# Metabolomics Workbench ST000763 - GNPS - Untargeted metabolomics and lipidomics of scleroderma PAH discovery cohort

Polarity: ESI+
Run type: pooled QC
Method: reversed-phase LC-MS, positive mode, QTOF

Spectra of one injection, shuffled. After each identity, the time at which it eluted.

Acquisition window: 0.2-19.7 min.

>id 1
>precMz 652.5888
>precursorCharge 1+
{339.2921, 10.9} (C21H39O3+)
{353.3082, 8.9}
{355.3236, 3.0}
{617.5486, 100.0} (C40H73O4+ (loss of H2O + NH3))
{634.6249, 7.4}
{635.5633, 4.8} (C40H75O5+ (loss of NH3))
{652.5867, 36.2} (C40H78NO5+ (precursor))
//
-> C40H78NO5+; most likely C40H74O5 as [M+NH4]+. No structure assigned. Likely class: Glycerolipids. Observed at 8.30 min.

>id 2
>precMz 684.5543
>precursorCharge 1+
{295.2459, 3.6}
{313.2526, 7.0}
{337.2735, 21.8}
{339.2865, 2.2}
{387.2918, 17.4} (C25H39O3+)
{545.4240, 2.7}
{624.3304, 4.3}
{643.2983, 10.5}
{649.5162, 69.5}
{667.5270, 53.4} (C41H72NaO5+ (loss of NH3))
{684.5521, 100.0} (C41H75NNaO5+ (precursor))
//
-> C41H75NNaO5+ fits the precursor and fragments; [M+Na]+ of C41H75NO5. Structure not assigned. Observed at 7.30 min.

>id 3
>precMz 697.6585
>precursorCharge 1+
{184.0697, 10.4}
{360.3235, 100.0} (C22H43NNaO+)
{413.2602, 6.7}
{637.3141, 12.5}
{638.1631, 17.4}
{638.4227, 6.9}
{638.4444, 10.1}
{695.4944, 5.8}
{697.6599, 14.5} (C44H86N2NaO2+ (precursor))
//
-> The ion is C44H86N2NaO2+. Another ion of the same compound would help confirm this. Observed at 4.52 min.

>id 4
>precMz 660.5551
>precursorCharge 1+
{203.1794, 5.3} (C15H23+)
{269.2273, 10.1} (C20H29+)
{287.2376, 15.8} (C20H31O+)
{313.2703, 3.6}
{337.2766, 4.9} (C21H37O3+)
{339.2905, 82.9} (C21H39O3+)
{361.2751, 11.7} (C23H37O3+)
{625.5190, 100.0} (C41H69O4+ (loss of H2O + NH3))
{643.5278, 68.2} (C41H71O5+ (loss of NH3))
{660.5552, 96.8} (C41H74NO5+ (precursor))
//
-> The ion is C41H74NO5+. Likely class: Glycerolipids. Observed at 7.63 min.

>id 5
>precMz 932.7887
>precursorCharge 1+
{88.1131, 1.1}
{277.2155, 1.8} (C18H29O2+)
{491.3722, 3.9} (C30H51O5+)
{517.4252, 1.0}
{577.5129, 0.9}
{603.5337, 12.3} (C39H71O4+)
{613.4808, 2.4}
{615.4977, 28.4} (C39H67O5+)
{617.5143, 1.1}
{633.5070, 0.9}
{773.6271, 14.9} (C48H85O7+ (loss of C9H21NO))
{879.7448, 4.7} (C57H99O6+ (loss of 2 H2O + NH3))
{897.7523, 26.5} (C57H101O7+ (loss of H2O + NH3))
{915.7184, 3.3}
{932.7902, 100.0} (C57H106NO8+ (precursor))
//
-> Best ion formula, uncertain: C57H106NO8+. Observed at 8.80 min.

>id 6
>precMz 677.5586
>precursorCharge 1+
{184.0733, 41.2} (C5H15NO4P+)
{677.5583, 100.0} (C37H78N2O6P+ (precursor))
//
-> C37H78N2O6P+; most likely C37H77N2O6P as [M+H]+. No structure assigned. Likely class: Sphingolipids. Observed at 5.35 min.

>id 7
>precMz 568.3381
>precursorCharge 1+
{86.0977, 0.8}
{104.1077, 4.6} (C5H14NO+)
{124.9998, 0.9} (C2H6O4P+)
{184.0735, 19.9} (C5H15NO4P+)
{509.2586, 1.8}
{550.3299, 10.2} (C30H49NO6P+ (loss of H2O))
{566.5254, 0.7}
{568.3397, 100.0} (C30H51NO7P+ (precursor))
//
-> lysophosphatidylcholine; LPC 22:6; C30H50NO7P; [M+H]+. Observed at 1.27 min.

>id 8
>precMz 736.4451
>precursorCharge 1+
{116.0724, 1.1}
{116.1075, 2.5} (C6H14NO+)
{116.1439, 34.5} (C7H18N+)
{184.0724, 2.1}
{621.3145, 4.1} (C35H38FN8O2+ (loss of C7H17N))
{622.3170, 2.4}
{623.3185, 2.9}
{623.3651, 1.2}
{676.4244, 2.6} (C40H51FN9+ (loss of C2H4O2))
{736.4460, 100.0} (C42H55FN9O2+ (precursor))
//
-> Formula only (level 4): C42H54FN9O2, [M+H]+. Observed at 4.74 min.

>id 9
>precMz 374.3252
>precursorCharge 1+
{69.0710, 3.3}
{81.0713, 3.2}
{95.0861, 4.1} (C7H11+)
{109.1016, 3.4}
{121.1018, 9.6} (C9H13+)
{135.1163, 11.2} (C10H15+)
{149.1329, 4.9} (C11H17+)
{247.2417, 28.5} (C18H31+ (loss of C3H13NO4))
{265.2528, 72.9} (C18H33O+ (loss of C3H11NO3))
{283.2631, 10.7} (C18H35O2+ (loss of C3H9NO2))
{339.2899, 86.7} (C21H39O3+ (loss of H2O + NH3))
{357.3011, 100.0} (C21H41O4+ (loss of NH3))
{374.3268, 38.0} (C21H44NO4+ (precursor))
//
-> [M+NH4]+ of MG 18:1, C21H40O4. Observed at 2.92 min.

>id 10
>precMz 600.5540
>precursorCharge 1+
{170.1174, 3.8}
{299.2572, 4.6} (C18H35O3+)
{313.2736, 17.2} (C19H37O3+)
{327.2907, 21.2} (C20H39O3+)
{369.3511, 3.3}
{383.3105, 7.7}
{439.3719, 3.6}
{565.5189, 100.0} (C36H69O4+ (loss of H2O + NH3))
{583.4263, 3.1}
{583.5269, 3.9}
//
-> Lipid: DG 16:0_17:0 (C36H70O5, [M+NH4]+). Observed at 8.06 min.

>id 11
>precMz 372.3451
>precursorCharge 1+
{265.2511, 4.3}
{267.2675, 10.5} (C18H35O+ (loss of C4H11NO2))
{337.3109, 100.0} (C22H41O2+ (loss of H2O + NH3))
{355.3201, 73.6} (C22H43O3+ (loss of NH3))
{372.3492, 12.4} (C22H46NO3+ (precursor))
//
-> C22H46NO3+; most likely C22H42O3 as [M+NH4]+. No structure assigned. Observed at 4.67 min.

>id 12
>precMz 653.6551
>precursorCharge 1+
{264.2697, 9.2} (C18H34N+)
{265.2719, 17.7}
{266.2766, 10.7}
{617.6335, 10.1} (C41H81N2O+ (loss of 2 H2O))
{633.6352, 4.5}
{635.6431, 100.0} (C41H83N2O2+ (loss of H2O))
{653.6518, 42.7} (C41H85N2O3+ (precursor))
//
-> Formula C41H84N2O3 ([M+H]+), rings plus double bonds: 1. No structure assigned. Observed at 8.91 min.

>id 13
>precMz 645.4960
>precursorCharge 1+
{133.0863, 0.9}
{184.0743, 22.8} (C5H15NO4P+)
{254.1688, 1.2}
{413.2567, 1.0}
{413.2802, 1.1} (C18H42N2O6P+)
{460.2687, 1.0}
{460.2878, 4.1}
{560.4086, 1.9} (C30H59NO6P+ (loss of C5H11N))
{585.2808, 0.9}
{610.5195, 0.7}
{610.5508, 0.7}
{613.4315, 0.7}
{627.3622, 1.5}
{627.4753, 0.7}
{628.4825, 2.5}
{645.4971, 100.0} (C35H70N2O6P+ (precursor))
//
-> sphingomyelin; SM 30:2;O2; C35H69N2O6P; [M+H]+. Sum composition; the individual chains are not resolved. Observed at 3.70 min.

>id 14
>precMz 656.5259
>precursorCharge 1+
{121.1019, 1.5}
{133.0995, 1.5}
{147.1132, 1.5}
{161.1343, 1.6}
{163.1460, 1.4}
{175.1496, 1.5}
{187.1480, 1.5}
{201.1635, 3.2} (C15H21+)
{225.1686, 1.5}
{263.2415, 1.4}
{267.2102, 3.1} (C20H27+)
{269.2257, 2.0} (C20H29+)
{281.0170, 2.6}
{285.2260, 7.0}
{287.2390, 2.6} (C20H31O+)
{309.0486, 7.1}
{311.2585, 16.7} (C19H35O3+)
{335.2562, 9.4}
{337.0733, 3.1}
{337.2761, 21.1} (C21H37O3+)
{361.2782, 2.9}
{547.4601, 1.9}
{549.2748, 1.4}
{579.3344, 2.6}
{591.3697, 12.0}
{621.4283, 4.6}
{621.4904, 45.7} (C41H65O4+ (loss of H2O + NH3))
{639.4235, 3.1}
{639.4994, 33.2} (C41H67O5+ (loss of NH3))
{656.5220, 100.0} (C41H70NO5+ (precursor))
//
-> Level 3: DG 38:7 | C41H66O5 | [M+NH4]+. Observed at 6.91 min.

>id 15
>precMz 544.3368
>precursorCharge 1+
{104.1081, 10.9} (C5H14NO+)
{146.9824, 5.1} (C2H5NaO4P+)
{339.2903, 7.9} (C21H39O3+)
{485.2642, 85.3} (C23H43NaO7P+ (loss of C3H9N))
{544.3367, 100.0} (C26H52NNaO7P+ (precursor))
//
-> C26H52NNaO7P+; most likely C26H52NO7P as [M+Na]+. No structure assigned. Likely class: Glycerophospholipids. Observed at 1.78 min.

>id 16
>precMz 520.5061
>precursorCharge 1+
{252.2667, 6.6}
{264.2682, 54.6} (C18H34N+)
{282.2768, 8.2}
{502.5013, 10.3} (C34H64NO+ (loss of H2O))
{503.3123, 2.4}
{520.5099, 100.0} (C34H66NO2+ (precursor))
//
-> The ion is C34H66NO2+. Likely class: Sphingolipids. Observed at 5.85 min.
